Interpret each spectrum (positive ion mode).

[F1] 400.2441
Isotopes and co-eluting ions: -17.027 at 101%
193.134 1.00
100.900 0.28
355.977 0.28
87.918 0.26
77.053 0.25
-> No annotation. RT = 1493 s Energy setting: 40.

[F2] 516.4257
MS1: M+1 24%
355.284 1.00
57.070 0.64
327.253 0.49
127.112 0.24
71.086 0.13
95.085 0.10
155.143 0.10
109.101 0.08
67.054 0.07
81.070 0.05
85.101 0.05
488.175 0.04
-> Ion C29H58NO6+, likely [M+NH4]+ of C29H54O6; structure open. Class: Glycerolipids. RT = 1493 s Energy setting: 40.
Peak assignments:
  57.070: C4H9+
  67.054: C5H7+
  71.086: C5H11+
  81.070: C6H9+
  85.101: C6H13+
  95.085: C7H11+
  109.101: C8H13+
  127.112: C8H15O+
  155.143: C10H19O+
  327.253: C19H35O4+
  355.284: C21H39O4+

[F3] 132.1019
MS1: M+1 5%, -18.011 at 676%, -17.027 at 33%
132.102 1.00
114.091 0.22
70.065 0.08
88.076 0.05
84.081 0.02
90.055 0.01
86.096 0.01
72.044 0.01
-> C6H13NO2, [M+H]+: 4-(2-Hydroxyethyl)morpholine or an isomer (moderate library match). OCCN1CCOCC1. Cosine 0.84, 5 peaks. RT = 1493 s Energy setting: 40.
Peak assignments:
  70.065: C4H8N+ (loss of C2H6O2)
  84.081: C5H10N+ (loss of CH4O2)
  86.096: C5H12N+ (loss of CH2O2)
  88.076: C4H10NO+ (loss of C2H4O)
  114.091: C6H12NO+ (loss of H2O)
  132.102: C6H14NO2+ precursor

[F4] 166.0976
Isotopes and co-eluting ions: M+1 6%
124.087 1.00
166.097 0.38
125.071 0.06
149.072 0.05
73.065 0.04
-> Ion formula C8H12N3O+; adduct and structure open. RT = 1493 s Energy setting: 40.
Peak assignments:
  73.065: C4H9O+ (loss of C4H3N3)
  124.087: C6H10N3+ (loss of C2H2O)
  125.071: C6H9N2O+ (loss of C2H3N)
  149.072: C8H9N2O+ (loss of NH3)
  166.097: C8H12N3O+ precursor

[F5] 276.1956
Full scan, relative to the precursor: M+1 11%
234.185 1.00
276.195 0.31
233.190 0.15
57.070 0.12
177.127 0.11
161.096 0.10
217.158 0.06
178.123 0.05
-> Ion formula C17H26NO2+; adduct and structure open. RT = 1493 s Energy setting: 40.
Peak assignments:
  57.070: C4H9+
  161.096: C11H13O+
  177.127: C12H17O+ (loss of C5H9NO)
  178.123: C11H16NO+ (loss of C6H10O)
  217.158: C15H21O+ (loss of C2H5NO)
  233.190: C16H25O+ (loss of HNCO)
  234.185: C15H24NO+ (loss of C2H2O)
  276.195: C17H26NO2+ precursor

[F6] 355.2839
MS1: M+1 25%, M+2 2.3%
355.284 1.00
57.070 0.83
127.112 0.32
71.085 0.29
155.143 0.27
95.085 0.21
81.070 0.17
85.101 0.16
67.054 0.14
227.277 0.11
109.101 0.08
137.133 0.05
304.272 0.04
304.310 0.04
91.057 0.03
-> Ion formula C21H39O4+; adduct and structure open. Possibly formed in the source. RT = 1494 s Energy setting: 40.
Peak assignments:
  57.070: C4H9+
  67.054: C5H7+
  71.085: C5H11+
  81.070: C6H9+
  85.101: C6H13+
  95.085: C7H11+
  109.101: C8H13+
  127.112: C8H15O+
  137.133: C10H17+
  155.143: C10H19O+
  355.284: C21H39O4+ precursor

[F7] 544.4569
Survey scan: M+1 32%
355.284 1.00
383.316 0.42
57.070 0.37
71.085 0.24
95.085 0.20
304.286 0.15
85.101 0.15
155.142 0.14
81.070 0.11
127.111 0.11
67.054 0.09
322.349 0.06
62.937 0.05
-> Ion C31H62NO6+, likely [M+NH4]+ of C31H58O6; structure open. Class: Glycerolipids. RT = 1494 s Energy setting: 40.
Peak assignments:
  57.070: C4H9+
  67.054: C5H7+
  71.085: C5H11+
  81.070: C6H9+
  85.101: C6H13+
  95.085: C7H11+
  127.111: C8H15O+
  155.142: C10H19O+
  355.284: C21H39O4+
  383.316: C23H43O4+

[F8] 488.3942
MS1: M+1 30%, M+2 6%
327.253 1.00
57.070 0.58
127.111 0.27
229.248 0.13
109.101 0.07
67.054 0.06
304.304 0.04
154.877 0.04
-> Ion formula C27H54NO6+; adduct and structure open. RT = 1494 s Energy setting: 40.
Peak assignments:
  57.070: C4H9+
  67.054: C5H7+
  109.101: C8H13+
  127.111: C8H15O+
  327.253: C19H35O4+

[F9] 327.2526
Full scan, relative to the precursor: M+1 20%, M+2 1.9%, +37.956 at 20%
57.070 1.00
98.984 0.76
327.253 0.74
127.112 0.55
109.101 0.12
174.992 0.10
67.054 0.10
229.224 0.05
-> Ion formula C19H35O4+; adduct and structure open. Possibly formed in the source. RT = 1494 s Energy setting: 40.
Peak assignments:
  57.070: C4H9+
  67.054: C5H7+
  109.101: C8H13+
  127.112: C8H15O+
  327.253: C19H35O4+ precursor

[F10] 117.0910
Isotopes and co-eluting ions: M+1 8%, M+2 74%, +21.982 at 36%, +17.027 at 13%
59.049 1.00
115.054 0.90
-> Ion formula C6H13O2+; adduct and structure open. RT = 1494 s Energy setting: 40.
Peak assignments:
  59.049: C3H7O+ (loss of C3H6O)

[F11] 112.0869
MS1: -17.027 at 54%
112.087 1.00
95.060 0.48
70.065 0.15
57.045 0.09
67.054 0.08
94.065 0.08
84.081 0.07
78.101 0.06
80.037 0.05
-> Ion formula C5H10N3+; adduct and structure open. RT = 1494 s Energy setting: 40.
Peak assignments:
  57.045: C2H5N2+ (loss of C3H5N)
  70.065: C4H8N+ (loss of CH2N2)
  80.037: C4H4N2+•
  95.060: C5H7N2+ (loss of NH3)
  112.087: C5H10N3+ precursor

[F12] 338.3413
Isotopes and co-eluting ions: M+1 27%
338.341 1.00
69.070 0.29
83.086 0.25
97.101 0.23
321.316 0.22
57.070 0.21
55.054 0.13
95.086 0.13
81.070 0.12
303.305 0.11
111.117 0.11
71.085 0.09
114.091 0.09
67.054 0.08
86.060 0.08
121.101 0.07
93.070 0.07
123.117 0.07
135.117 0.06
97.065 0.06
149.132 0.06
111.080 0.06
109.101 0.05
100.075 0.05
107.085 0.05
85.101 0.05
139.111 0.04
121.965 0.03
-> C22H43NO, seen as [M+H]+: FA 22:1 amide. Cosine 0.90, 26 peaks. RT = 1495 s Energy setting: 40.
Peak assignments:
  55.054: C4H7+
  57.070: C4H9+
  67.054: C5H7+
  69.070: C5H9+
  71.085: C5H11+
  81.070: C6H9+
  83.086: C6H11+
  85.101: C6H13+
  86.060: C4H8NO+
  93.070: C7H9+
  95.086: C7H11+
  97.065: C6H9O+
  97.101: C7H13+
  100.075: C5H10NO+
  107.085: C8H11+
  109.101: C8H13+
  111.080: C7H11O+
  111.117: C8H15+
  114.091: C6H12NO+
  121.101: C9H13+
  123.117: C9H15+
  135.117: C10H15+
  139.111: C9H15O+
  149.132: C11H17+
  303.305: C22H39+ (loss of H2O + NH3)
  338.341: C22H44NO+ precursor

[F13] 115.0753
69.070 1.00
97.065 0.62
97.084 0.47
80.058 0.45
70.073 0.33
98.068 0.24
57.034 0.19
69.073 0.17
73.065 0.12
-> Ion C6H11O2+, likely [M+H]+ of C6H10O2; structure open. RT = 1495 s Energy setting: 40.
Possible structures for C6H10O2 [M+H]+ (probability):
  Gamma-Caprolactone, CCC1CCC(=O)O1 0.11
  3,4-hexanedione, CCC(=O)C(=O)CC 0.05
  5-Hexanolide, CC1CCCC(=O)O1 0.05
  Hexane-2,5-dione, CC(=O)CCC(C)=O 0.04
  Allyl propionate, C=CCOC(=O)CC 0.03
  none of these 0.72
Peak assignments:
  57.034: C3H5O+ (loss of C3H6O)
  69.070: C5H9+ (loss of CH2O2)
  73.065: C4H9O+ (loss of C2H2O)
  97.065: C6H9O+ (loss of H2O)

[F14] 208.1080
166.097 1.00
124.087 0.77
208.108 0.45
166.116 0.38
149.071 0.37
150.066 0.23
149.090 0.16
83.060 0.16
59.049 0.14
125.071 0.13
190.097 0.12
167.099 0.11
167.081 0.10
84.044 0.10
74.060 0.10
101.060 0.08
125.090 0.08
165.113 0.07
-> Ion formula C10H14N3O2+; adduct and structure open. RT = 1495 s Energy setting: 40.
Peak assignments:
  59.049: C3H7O+
  74.060: C3H8NO+
  83.060: C4H7N2+
  84.044: C4H6NO+
  101.060: C5H9O2+
  124.087: C6H10N3+ (loss of C4H4O2)
  125.071: C6H9N2O+ (loss of C4H5NO)
  149.071: C8H9N2O+ (loss of C2H5NO)
  150.066: C7H8N3O+ (loss of C3H6O)
  166.097: C8H12N3O+ (loss of C2H2O)
  167.081: C8H11N2O2+ (loss of C2H3N)
  190.097: C10H12N3O+ (loss of H2O)
  208.108: C10H14N3O2+ precursor

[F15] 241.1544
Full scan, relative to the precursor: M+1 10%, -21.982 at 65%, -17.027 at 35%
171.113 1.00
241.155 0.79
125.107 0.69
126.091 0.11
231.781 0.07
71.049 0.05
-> Ion formula C12H21N2O3+; adduct and structure open. RT = 1496 s Energy setting: 40.
Peak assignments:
  71.049: C4H7O+
  125.107: C7H13N2+
  126.091: C7H12NO+
  171.113: C8H15N2O2+ (loss of C4H6O)
  241.155: C12H21N2O3+ precursor

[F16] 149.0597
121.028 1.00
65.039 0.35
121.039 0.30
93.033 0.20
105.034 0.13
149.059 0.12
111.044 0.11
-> Ion formula C9H9O2+; adduct and structure open. RT = 1496 s Energy setting: 40.
Possible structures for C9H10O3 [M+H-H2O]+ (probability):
  Ethyl salicylate, CCOC(=O)c1ccccc1O 0.20
  2-Ethoxybenzoic acid, CCOc1ccccc1C(=O)O 0.03
  none of these 0.77
Peak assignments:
  65.039: C5H5+ (loss of C4H4O2)
  93.033: C6H5O+ (loss of C3H4O)
  105.034: C7H5O+ (loss of C2H4O)
  111.044: C6H7O2+ (loss of C3H2)
  121.028: C7H5O2+ (loss of C2H4)
  149.059: C9H9O2+ precursor

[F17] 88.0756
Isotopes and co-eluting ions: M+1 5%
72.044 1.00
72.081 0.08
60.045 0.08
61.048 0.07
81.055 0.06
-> Ion formula C4H10NO+; adduct and structure open. Possibly formed in the source. RT = 1496 s Energy setting: 40.
Peak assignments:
  60.045: C2H6NO+ (loss of C2H4)
  72.044: C3H6NO+ (loss of CH4)

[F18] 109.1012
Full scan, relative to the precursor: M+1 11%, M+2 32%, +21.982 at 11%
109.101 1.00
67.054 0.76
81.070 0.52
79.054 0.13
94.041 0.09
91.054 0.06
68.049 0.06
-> Ion formula C8H13+; adduct and structure open. RT = 1496 s Energy setting: 40.
Peak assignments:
  67.054: C5H7+ (loss of C3H6)
  79.054: C6H7+ (loss of C2H6)
  81.070: C6H9+ (loss of C2H4)
  109.101: C8H13+ precursor

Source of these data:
MS platform: Thermo Q Exactive HF-X Orbitrap
Method: data-dependent MS/MS, positive mode
Run type: pooled QC
Run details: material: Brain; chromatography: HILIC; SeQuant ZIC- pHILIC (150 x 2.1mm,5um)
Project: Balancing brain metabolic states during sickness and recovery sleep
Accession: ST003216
